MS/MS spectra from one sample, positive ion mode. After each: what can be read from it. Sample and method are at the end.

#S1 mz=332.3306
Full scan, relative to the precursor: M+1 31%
58.065; 46 [C3H8N+]
85.028; 2
91.054; 100 [C7H7+]
240.269; 25 [C16H34N+ (C7H8 lost)]
332.331; 69 [C23H42N+ (precursor)]
Annotation: [M]+ of C23H42N: Benzyl-dimethyl-tetradecylammonium, CCCCCCCCCCCCCC[N+](C)(C)Cc1ccccc1, or an isomer much like it. Class: Benzene and substituted derivatives. Confidence 0.96. Elutes at 1.6 min. Energy setting: 50.
Ranked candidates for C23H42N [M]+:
  Benzyl-dimethyl-tetradecylammonium, CCCCCCCCCCCCCC[N+](C)(C)Cc1ccccc1, p=96%
  something else, p=4%

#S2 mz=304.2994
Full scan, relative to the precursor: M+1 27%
58.065; 36 [C3H8N+]
91.054; 100 [C7H7+]
212.237; 19 [C14H30N+ (C7H8 lost)]
304.300; 54 [C21H38N+ (precursor)]
Annotation: [M]+ of C21H38N: Benzododecinium, CCCCCCCCCCCC[N+](C)(C)Cc1ccccc1, or an isomer much like it. Class: Benzene and substituted derivatives. Confidence 0.97. Elutes at 1.6 min. Energy setting: 50.
Ranked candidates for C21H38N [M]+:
  Benzododecinium, CCCCCCCCCCCC[N+](C)(C)Cc1ccccc1, p=97%
  something else, p=3%

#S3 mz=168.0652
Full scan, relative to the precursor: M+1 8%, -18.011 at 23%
67.055; 4
94.065; 14 [C6H8N+ (C2H2O3 lost)]
106.066; 5 [C7H8N+ (CH2O3 lost)]
112.063; 4
122.060; 15 [C7H8NO+ (CH2O2 lost)]
150.055; 100 [C8H8NO2+ (H2O lost)]
168.066; 15 [C8H10NO3+ (precursor)]
Annotation: Ion C8H10NO3+, likely [M+H]+ of C8H9NO3; structure open. Confidence 1.00. Elutes at 1.6 min. Energy setting: 50.
Ranked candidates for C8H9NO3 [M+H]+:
  Pyridoxal, Cc1ncc(CO)c(C=O)c1O, p=15%
  something else, p=85%

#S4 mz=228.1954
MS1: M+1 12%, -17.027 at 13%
55.054; 59 [C4H7+]
67.054; 53 [C5H7+]
81.070; 41 [C6H9+]
95.086; 100 [C7H11+]
Annotation: Composition C13H26NO2+; not identified further. Confidence 1.00. Elutes at 1.6 min. Energy setting: 50.

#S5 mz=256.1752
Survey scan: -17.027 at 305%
60.081; 100
88.014; 93
89.060; 96 [C4H9O2+]
Annotation: Composition C10H26NO6+; not identified further. This ion alone may not settle the call. Confidence 0.95. Elutes at 1.6 min. Energy setting: 50.

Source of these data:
Organism or sample type: Homo sapiens (uninfected)
Acquired on: Thermo Orbitrap Exploris 240
Sample: time: 12 h; health: uninfected; material: red blood cells; dose: 41 µM; chromatography: HILIC; Atlantis Premier BEH Z-HILIC (100 x 2.1mm, 1.7um)
Dataset: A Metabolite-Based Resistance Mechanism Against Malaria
